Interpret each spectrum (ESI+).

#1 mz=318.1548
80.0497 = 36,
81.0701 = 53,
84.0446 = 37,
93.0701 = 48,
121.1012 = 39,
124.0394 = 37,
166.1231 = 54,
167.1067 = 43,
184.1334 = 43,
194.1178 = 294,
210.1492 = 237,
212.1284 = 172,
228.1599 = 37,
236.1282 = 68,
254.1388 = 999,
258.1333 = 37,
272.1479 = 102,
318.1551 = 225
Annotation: C14H24NO7+; most likely C14H23NO7 as [M+H]+. No structure assigned. Class: Carboxylic acids and derivatives. tR 535 s.

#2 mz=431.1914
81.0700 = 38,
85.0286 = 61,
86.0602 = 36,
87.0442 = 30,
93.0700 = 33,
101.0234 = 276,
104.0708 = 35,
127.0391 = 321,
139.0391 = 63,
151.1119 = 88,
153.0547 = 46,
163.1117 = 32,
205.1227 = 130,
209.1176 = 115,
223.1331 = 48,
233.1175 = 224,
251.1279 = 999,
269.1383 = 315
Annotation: C20H31O10+; most likely C20H30O10 as [M+H]+. No structure assigned. tR 543 s.

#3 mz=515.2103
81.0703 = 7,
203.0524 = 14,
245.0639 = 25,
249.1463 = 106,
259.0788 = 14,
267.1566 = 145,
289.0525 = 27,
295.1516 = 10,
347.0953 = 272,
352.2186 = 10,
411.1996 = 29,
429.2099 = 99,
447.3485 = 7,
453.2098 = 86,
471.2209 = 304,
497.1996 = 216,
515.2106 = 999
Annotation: C22H36NaO12+; most likely C22H36O12 as [M+Na]+. No structure assigned. tR 545 s.

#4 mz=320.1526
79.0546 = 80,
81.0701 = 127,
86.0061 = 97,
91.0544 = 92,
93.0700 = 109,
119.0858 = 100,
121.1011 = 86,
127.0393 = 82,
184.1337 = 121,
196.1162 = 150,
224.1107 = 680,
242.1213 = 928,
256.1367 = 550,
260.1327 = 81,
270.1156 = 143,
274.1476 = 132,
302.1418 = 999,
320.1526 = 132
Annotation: C14H26NO5S+; most likely C14H25NO5S as [M+H]+. No structure assigned. Class: Carboxylic acids and derivatives. tR 548 s.

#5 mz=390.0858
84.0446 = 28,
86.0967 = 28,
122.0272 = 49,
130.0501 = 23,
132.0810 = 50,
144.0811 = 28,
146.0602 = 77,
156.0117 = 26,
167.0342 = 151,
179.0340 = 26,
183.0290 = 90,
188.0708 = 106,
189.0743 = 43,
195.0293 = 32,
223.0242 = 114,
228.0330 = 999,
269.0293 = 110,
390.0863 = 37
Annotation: Tentative composition C15H20NO9S+. tR 534 s.

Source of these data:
Sample origin: Solanum lycopersicum
MS platform: Q Exactive
Preparation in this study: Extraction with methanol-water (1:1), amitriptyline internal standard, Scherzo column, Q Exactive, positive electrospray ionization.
Material: Seed
Method: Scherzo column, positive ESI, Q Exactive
Extract: methanol-water (1:1)
Title: Tomato Endophyte Positive Mode
